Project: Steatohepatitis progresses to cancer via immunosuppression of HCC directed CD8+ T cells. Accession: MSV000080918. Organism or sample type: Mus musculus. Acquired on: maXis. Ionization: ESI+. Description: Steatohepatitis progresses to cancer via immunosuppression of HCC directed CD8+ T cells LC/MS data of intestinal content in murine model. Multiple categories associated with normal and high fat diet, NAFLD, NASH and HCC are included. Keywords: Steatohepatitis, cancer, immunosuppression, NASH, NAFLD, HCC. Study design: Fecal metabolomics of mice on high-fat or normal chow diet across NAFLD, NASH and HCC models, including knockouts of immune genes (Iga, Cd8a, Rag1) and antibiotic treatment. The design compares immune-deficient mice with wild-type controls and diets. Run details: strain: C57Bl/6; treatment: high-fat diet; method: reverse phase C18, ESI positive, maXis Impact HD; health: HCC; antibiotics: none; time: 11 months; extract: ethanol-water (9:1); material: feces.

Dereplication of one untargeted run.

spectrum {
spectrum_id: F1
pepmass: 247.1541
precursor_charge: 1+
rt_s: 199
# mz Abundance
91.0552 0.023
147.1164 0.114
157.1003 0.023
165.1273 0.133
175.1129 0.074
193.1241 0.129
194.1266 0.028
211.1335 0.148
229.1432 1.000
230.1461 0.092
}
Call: Ion formula C12H23O5+; adduct and structure open. This ion alone may not settle the call.
Peaks:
229.1432: C12H21O4+ (H2O lost)
211.1335: C12H19O3+ (2 H2O lost)
165.1273: C11H17O+ (CH6O4 lost)
147.1164: C11H15+

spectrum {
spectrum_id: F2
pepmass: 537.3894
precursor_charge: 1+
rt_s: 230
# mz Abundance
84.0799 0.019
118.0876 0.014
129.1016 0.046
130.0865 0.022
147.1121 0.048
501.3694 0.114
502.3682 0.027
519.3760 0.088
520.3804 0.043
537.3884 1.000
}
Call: C30H53N2O6+; most likely C30H52N2O6 as [M+H]+. No structure assigned. Class: Steroids and steroid derivatives.
Peaks:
537.3884: C30H53N2O6+ precursor
501.3694: C30H49N2O4+ (2 H2O lost)
147.1121: C6H15N2O2+
130.0865: C6H12NO2+
129.1016: C6H13N2O+
84.0799: C5H10N+

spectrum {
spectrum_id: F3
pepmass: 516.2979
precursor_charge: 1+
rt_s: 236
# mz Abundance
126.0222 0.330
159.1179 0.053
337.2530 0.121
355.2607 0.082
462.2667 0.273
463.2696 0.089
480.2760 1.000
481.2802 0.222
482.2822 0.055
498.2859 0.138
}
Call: Formula C26H45NO7S, ion [M+H]+. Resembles taurohyocholic acid (OC1C(O)C2C3CCC(C(C)CCC(=O)NCCS(=O)(=O)O)C3(C)CCC2C2(C)CCC(O)CC12) but not peak for peak; possibly an isomer.
Peaks:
498.2859: C26H44NO6S+ (H2O lost)
480.2760: C26H42NO5S+ (2 H2O lost)
462.2667: C26H40NO4S+ (3 H2O lost)
337.2530: C24H33O+
126.0222: C2H8NO3S+

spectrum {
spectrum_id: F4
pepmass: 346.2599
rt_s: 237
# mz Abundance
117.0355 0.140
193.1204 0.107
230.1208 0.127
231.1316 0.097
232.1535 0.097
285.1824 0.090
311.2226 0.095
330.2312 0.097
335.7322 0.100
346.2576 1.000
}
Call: No annotation.

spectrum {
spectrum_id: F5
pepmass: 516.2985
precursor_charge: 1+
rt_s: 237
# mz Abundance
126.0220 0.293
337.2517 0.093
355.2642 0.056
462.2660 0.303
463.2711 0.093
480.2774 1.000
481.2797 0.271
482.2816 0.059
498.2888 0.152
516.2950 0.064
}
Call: C26H45NO7S, seen as [M+H]+. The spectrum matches taurohyocholic acid, C(=O)(CCC(C)C1CCC2C3C(O)C(O)C4CC(O)CCC4(C)C3CCC12C)NCCS(=O)(=O)O (MSI level 2).
Peaks:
516.2950: C26H46NO7S+ precursor
498.2888: C26H44NO6S+ (H2O lost)
480.2774: C26H42NO5S+ (2 H2O lost)
462.2660: C26H40NO4S+ (3 H2O lost)
355.2642: C24H35O2+
337.2517: C24H33O+
126.0220: C2H8NO3S+

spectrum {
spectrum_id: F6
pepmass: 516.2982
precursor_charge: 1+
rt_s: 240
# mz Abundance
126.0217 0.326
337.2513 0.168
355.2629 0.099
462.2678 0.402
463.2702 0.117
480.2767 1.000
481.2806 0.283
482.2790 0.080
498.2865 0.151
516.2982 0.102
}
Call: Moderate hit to taurohyocholic acid, C1(O)C(O)C2C3CCC(C(C)CCC(=O)NCCS(=O)(=O)O)C3(C)CCC2C2(C)CCC(O)CC12; C26H45NO7S as [M+H]+. The formula is firmer than the structure. Belongs to Lipids and lipid-like molecules / Steroids and steroid derivatives.
Peaks:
516.2982: C26H46NO7S+ precursor
498.2865: C26H44NO6S+ (H2O lost)
480.2767: C26H42NO5S+ (2 H2O lost)
462.2678: C26H40NO4S+ (3 H2O lost)
355.2629: C24H35O2+
337.2513: C24H33O+
126.0217: C2H8NO3S+

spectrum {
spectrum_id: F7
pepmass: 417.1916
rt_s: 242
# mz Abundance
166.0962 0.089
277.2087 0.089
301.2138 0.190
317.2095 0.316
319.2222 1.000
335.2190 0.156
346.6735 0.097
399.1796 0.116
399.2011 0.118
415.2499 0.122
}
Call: Unassigned.

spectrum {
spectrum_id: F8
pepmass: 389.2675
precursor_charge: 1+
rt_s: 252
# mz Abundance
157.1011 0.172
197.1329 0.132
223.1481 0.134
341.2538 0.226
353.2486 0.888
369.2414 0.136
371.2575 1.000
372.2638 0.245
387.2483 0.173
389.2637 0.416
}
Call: Ion formula C24H37O4+; adduct and structure open.
Peaks:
389.2637: C24H37O4+ precursor
371.2575: C24H35O3+ (H2O lost)
353.2486: C24H33O2+ (2 H2O lost)
197.1329: C15H17+
157.1011: C12H13+
Ranked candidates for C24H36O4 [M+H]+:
3,12-Diketocholanic acid, CC(CCC(=O)O)C1CCC2C3CCC4CC(=O)CCC4(C)C3CC(=O)C12C (0.16)
3beta-Hydroxy-11-oxo-5beta-chol-8-en-24-oic Acid, CC(CCC(=O)O)C1CCC2C3=C(C(=O)CC21C)C1(C)CCC(O)CC1CC3 (0.05)
7alpha-hydroxy-3-oxochol-4-en-24-oate, CC(CCC(=O)O)C1CCC2C3C(O)CC4=CC(=O)CCC4(C)C3CCC12C (0.03)
other (0.76)

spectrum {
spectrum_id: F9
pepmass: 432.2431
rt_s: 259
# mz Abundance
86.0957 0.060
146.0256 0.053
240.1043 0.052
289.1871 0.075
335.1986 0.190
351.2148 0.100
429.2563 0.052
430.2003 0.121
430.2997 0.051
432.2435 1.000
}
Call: No confident match or formula.

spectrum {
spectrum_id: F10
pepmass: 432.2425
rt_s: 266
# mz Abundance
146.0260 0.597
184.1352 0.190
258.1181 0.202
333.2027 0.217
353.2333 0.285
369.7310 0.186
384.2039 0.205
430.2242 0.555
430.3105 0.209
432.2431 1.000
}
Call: Unassigned.

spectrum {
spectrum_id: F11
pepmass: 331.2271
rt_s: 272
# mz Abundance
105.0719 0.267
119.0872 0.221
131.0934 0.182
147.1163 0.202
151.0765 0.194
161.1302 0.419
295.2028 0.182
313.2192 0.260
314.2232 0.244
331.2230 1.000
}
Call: No confident match or formula.

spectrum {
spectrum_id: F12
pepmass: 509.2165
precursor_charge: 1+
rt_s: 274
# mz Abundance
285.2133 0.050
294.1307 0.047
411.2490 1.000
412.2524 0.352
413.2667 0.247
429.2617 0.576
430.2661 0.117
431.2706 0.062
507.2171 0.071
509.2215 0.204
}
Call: C24H38NaO8S+; most likely C24H38O8S as [M+Na]+. No structure assigned. Class: Steroids and steroid derivatives.
Peaks:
429.2617: C24H38NaO5+ (SO3 lost)
413.2667: C24H38NaO4+ (O4S lost)
411.2490: C24H36NaO4+ (H2O4S lost)
Ranked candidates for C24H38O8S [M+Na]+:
CC(CCC(=O)O)C1CCC2C3C(O)CC4CC(OS(=O)(=O)O)CCC4(C)C3CC(=O)C12C (in silico) (0.13)
CC(CCC(=O)O)C1CCC2C3C(OS(=O)(=O)O)CC4CC(=O)CCC4(C)C3CC(O)C12C (0.13)
CC(CCC(=O)O)C1CCC2C3C(=O)CC4CC(O)CCC4(C)C3CC(OS(=O)(=O)O)C12C (in silico) (0.03)
other (0.71)

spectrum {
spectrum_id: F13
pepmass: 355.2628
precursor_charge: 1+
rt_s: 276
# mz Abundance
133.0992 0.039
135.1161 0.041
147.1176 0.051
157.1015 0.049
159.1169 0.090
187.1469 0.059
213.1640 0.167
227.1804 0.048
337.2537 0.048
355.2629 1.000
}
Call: Ion formula C24H35O2+; adduct and structure open.
Peaks:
355.2629: C24H35O2+ precursor
337.2537: C24H33O+ (H2O lost)
213.1640: C16H21+
159.1169: C12H15+
157.1015: C12H13+
147.1176: C11H15+
135.1161: C10H15+

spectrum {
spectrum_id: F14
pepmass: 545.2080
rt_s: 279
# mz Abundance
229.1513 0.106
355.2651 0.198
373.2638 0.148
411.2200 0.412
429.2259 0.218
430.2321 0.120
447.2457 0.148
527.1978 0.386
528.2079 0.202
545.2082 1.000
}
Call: Not annotated.

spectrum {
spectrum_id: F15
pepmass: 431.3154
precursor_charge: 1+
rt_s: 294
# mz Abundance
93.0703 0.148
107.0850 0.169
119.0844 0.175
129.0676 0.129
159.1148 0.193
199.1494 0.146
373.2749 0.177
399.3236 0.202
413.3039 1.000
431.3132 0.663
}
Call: Ion formula C27H43O4+; adduct and structure open.
Peaks:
431.3132: C27H43O4+ precursor
413.3039: C27H41O3+ (H2O lost)
373.2749: C24H37O3+ (C3H6O lost)
119.0844: C9H11+
107.0850: C8H11+
93.0703: C7H9+

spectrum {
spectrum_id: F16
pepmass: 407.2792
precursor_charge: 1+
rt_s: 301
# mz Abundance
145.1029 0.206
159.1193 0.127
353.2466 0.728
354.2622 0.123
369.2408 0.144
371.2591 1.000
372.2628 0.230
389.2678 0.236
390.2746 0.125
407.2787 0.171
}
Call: Ion formula C24H39O5+; adduct and structure open. Class: Steroids and steroid derivatives.
Peaks:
390.2746: C24H38O4+•
389.2678: C24H37O4+ (H2O lost)
371.2591: C24H35O3+ (2 H2O lost)
353.2466: C24H33O2+ (3 H2O lost)
Ranked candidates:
CC(CCC(=O)O)C1CCC2C3C(O)C(O)C4CC(O)CCC4(C)C3CC(O)C12C as [M+H-H2O]+ (0.08)
3alpha,12beta-Dihydroxy-11-oxo-5beta-cholan-24-oic Acid, CC(CCC(=O)O)C1CCC2C3CCC4CC(O)CCC4(C)C3C(=O)C(O)C12C as [M+H]+ (0.04)
CC(CCC(=O)O)C1CCC2C3C(CCC12C)C1(C)CCC(O)CC1(O)C3C=O as [M+H]+ (0.03)
other (0.85)

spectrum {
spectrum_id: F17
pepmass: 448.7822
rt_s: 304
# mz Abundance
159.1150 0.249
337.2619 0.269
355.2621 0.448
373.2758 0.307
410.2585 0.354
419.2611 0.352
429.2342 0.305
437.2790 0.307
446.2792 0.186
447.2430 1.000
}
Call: No annotation.

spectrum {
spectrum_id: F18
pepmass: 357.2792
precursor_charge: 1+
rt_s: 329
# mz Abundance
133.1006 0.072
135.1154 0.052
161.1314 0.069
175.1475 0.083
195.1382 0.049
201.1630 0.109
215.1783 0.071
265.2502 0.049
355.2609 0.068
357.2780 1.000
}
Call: Ion formula C24H37O2+; adduct and structure open.
Peaks:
357.2780: C24H37O2+ precursor
215.1783: C16H23+
201.1630: C15H21+
195.1382: C12H19O2+
175.1475: C13H19+
161.1314: C12H17+
133.1006: C10H13+

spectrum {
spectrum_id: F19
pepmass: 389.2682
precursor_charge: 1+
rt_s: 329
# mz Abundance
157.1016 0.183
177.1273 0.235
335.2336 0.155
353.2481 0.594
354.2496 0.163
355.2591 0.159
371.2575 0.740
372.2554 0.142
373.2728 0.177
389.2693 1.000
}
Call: Ion formula C24H37O4+; adduct and structure open. Class: Steroids and steroid derivatives.
Peaks:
389.2693: C24H37O4+ precursor
371.2575: C24H35O3+ (H2O lost)
353.2481: C24H33O2+ (2 H2O lost)
177.1273: C12H17O+
157.1016: C12H13+

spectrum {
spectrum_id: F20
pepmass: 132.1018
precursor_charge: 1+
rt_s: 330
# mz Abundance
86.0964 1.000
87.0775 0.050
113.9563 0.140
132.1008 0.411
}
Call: C6H14NO2+; most likely C6H13NO2 as [M+H]+. No structure assigned.
Peaks:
132.1008: C6H14NO2+ precursor
86.0964: C5H12N+ (CH2O2 lost)
Ranked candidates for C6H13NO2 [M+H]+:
Isoleucine, CCC(C)C(N)C(=O)O (0.30)
Leucine, CC(C)CC(N)C(=O)O (0.04)
other (0.66)

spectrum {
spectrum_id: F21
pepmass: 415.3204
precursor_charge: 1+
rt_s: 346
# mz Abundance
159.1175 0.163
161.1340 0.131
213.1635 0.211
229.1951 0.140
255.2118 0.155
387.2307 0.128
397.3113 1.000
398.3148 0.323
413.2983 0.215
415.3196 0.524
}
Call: Ion formula C27H43O3+; adduct and structure open. Class: Steroids and steroid derivatives.
Peaks:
415.3196: C27H43O3+ precursor
397.3113: C27H41O2+ (H2O lost)
229.1951: C17H25+
213.1635: C16H21+
159.1175: C12H15+

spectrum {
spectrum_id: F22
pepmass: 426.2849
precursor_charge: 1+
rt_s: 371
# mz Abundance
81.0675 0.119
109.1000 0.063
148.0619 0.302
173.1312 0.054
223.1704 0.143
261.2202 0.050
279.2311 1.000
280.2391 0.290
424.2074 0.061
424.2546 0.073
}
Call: Ion formula C23H40NO6+; adduct and structure open.
Peaks:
279.2311: C18H31O2+
261.2202: C18H29O+

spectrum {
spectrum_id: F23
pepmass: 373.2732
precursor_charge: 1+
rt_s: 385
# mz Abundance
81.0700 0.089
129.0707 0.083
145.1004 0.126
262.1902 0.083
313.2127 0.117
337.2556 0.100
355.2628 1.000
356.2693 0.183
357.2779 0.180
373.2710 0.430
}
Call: Ion formula C24H37O3+; adduct and structure open. Class: Steroids and steroid derivatives.
Peaks:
373.2710: C24H37O3+ precursor
356.2693: C24H36O2+•
355.2628: C24H35O2+ (H2O lost)
145.1004: C11H13+
129.0707: C10H9+
81.0700: C6H9+

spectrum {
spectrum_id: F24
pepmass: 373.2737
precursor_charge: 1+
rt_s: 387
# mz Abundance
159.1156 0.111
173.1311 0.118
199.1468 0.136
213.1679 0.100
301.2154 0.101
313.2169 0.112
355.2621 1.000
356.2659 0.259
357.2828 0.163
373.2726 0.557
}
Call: Ion formula C24H37O3+; adduct and structure open. Class: Steroids and steroid derivatives.
Peaks:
373.2726: C24H37O3+ precursor
355.2621: C24H35O2+ (H2O lost)
313.2169: C21H29O2+ (C3H8O lost)
301.2154: C20H29O2+ (C4H8O lost)

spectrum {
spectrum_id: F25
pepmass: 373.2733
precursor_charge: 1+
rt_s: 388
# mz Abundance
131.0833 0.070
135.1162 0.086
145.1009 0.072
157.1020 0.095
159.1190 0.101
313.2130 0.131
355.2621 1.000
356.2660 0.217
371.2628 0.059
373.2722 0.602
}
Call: Ion formula C24H37O3+; adduct and structure open.
Peaks:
373.2722: C24H37O3+ precursor
355.2621: C24H35O2+ (H2O lost)
157.1020: C12H13+
145.1009: C11H13+
135.1162: C10H15+

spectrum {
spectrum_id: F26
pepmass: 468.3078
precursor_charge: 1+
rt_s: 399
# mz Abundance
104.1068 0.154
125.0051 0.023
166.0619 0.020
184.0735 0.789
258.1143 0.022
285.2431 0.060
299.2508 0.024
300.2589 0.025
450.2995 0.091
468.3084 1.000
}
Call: Fragments are those of a lysophosphatidylcholine. Mass fits LPC 14:0, C22H46NO7P, as [M+H]+. Branching and the place of the chain on the backbone are not determined.
Peaks:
468.3084: C22H47NO7P+ precursor
285.2431: C17H33O3+
184.0735: C5H15NO4P+
104.1068: C5H14NO+

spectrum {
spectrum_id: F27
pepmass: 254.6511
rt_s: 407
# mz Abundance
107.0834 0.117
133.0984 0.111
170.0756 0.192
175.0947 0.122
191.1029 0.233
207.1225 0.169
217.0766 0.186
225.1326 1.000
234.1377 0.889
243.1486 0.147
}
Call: No annotation.

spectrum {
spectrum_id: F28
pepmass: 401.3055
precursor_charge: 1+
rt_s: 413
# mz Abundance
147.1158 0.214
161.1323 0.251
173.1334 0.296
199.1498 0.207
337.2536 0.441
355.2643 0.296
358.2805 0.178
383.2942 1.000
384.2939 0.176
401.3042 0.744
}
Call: Ion formula C26H41O3+; adduct and structure open.
Peaks:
401.3042: C26H41O3+ precursor
383.2942: C26H39O2+ (H2O lost)
337.2536: C24H33O+ (C2H8O2 lost)
161.1323: C12H17+
147.1158: C11H15+

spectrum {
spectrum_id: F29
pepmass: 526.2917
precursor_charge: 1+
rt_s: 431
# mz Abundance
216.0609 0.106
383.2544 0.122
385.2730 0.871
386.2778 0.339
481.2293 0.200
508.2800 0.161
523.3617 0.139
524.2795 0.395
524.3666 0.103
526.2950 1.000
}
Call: Level 3: LPE 22:6 | C27H44NO7P | [M+H]+.
Peaks:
526.2950: C27H45NO7P+ precursor
508.2800: C27H43NO6P+ (H2O lost)
385.2730: C25H37O3+
383.2544: C18H40O6P+

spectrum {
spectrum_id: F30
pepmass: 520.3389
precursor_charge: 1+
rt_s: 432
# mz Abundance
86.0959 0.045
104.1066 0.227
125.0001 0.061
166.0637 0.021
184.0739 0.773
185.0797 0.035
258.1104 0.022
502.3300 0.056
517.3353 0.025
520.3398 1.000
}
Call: Lipid: LPC 18:2 (C26H50NO7P, [M+H]+).
Peaks:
520.3398: C26H51NO7P+ precursor
502.3300: C26H49NO6P+ (H2O lost)
184.0739: C5H15NO4P+
125.0001: C2H6O4P+
104.1066: C5H14NO+
86.0959: C5H12N+
